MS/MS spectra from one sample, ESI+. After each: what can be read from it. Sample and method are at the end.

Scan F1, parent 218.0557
72.081,6;74.010,3;119.060,12 [C7H7N2+ (loss of C3HNO3)];132.974,3;146.060,56 [C9H8NO+ (loss of CN2O2)];147.056,15 [C8H7N2O+ (loss of C2HNO2)];173.034,30 [C9H5N2O2+ (loss of CH3NO)];190.061,100 [C9H8N3O2+ (loss of CO)];194.996,4;200.128,6;218.058,7 [precursor]
Identity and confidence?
Likely formula C10H7N3O3 ([M+H]+, ion C10H8N3O3+). Observed at 8.4 min.

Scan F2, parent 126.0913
55.055,3 [C4H7+ (loss of C3H5NO)];56.050,1;58.065,10 [C3H8N+ (loss of C4H4O)];69.034,46 [C4H5O+ (loss of C3H7N)];70.065,2 [C4H8N+ (loss of C3H4O)];71.049,2;80.049,1;83.085,2 [C6H11+ (loss of HNCO)];84.960,9;96.081,1;98.060,5 [C5H8NO+ (loss of C2H4)];98.096,13 [C6H12N+ (loss of CO)];102.948,1;102.970,2;126.091,100 [precursor]
What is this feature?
Ion formula C7H12NO+; adduct and structure open. Observed at 8.4 min.

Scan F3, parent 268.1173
57.034,4;103.039,19 [C4H7O3+];104.107,2;120.081,100 [C8H10N+];131.034,12 [C5H7O4+];268.119,13 [precursor]
Which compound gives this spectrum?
Precursor ion composition C13H18NO5+; no structure assigned. Observed at 8.6 min.

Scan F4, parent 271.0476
82.080,5;128.026,32 [C6H7ClN+];166.006,6 [C8H5ClNO+];170.037,100 [C8H9ClNO+];180.021,49 [C9H7ClNO+ (loss of C2H5NO3)];184.016,22 [C8H7ClNO2+ (loss of C3H5NO2)];197.047,7 [C9H10ClN2O+ (loss of C2H2O3)];198.031,26 [C9H9ClNO2+ (loss of C2H3NO2)];208.016,87 [C10H7ClNO2+ (loss of CH5NO2)];211.906,5;226.026,85 [C10H9ClNO3+ (loss of CH3NO)];236.011,67 [C11H7ClNO3+ (loss of H2O + NH3)];254.021,33 [C11H9ClNO4+ (loss of NH3)];271.048,13 [precursor]
Which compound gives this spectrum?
Likely formula C11H11ClN2O4 ([M+H]+, ion C11H12ClN2O4+). Class: Organooxygen compounds. Observed at 8.6 min.
Possible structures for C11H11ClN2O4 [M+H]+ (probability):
  NC(CC(=O)c1ccc(Cl)cc1NC=O)C(=O)O (in silico) (0.19)
  none of these (0.81)

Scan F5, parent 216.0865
70.065,11 [C4H8N+];85.084,2;98.060,100 [C5H8NO+];119.045,8;126.055,22 [C6H8NO2+ (loss of C3H6O3)];129.074,6;144.004,5;144.066,3;157.026,2;163.035,3;169.029,3;170.033,12;198.077,2;216.086,7 [precursor]
Which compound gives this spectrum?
Ion formula C9H14NO5+; adduct and structure open. Observed at 8.6 min.

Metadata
Sample origin: Homo sapiens
Preparation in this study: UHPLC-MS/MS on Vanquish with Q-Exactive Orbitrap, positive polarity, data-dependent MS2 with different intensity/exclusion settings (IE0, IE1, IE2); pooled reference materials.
Material: serum
Method: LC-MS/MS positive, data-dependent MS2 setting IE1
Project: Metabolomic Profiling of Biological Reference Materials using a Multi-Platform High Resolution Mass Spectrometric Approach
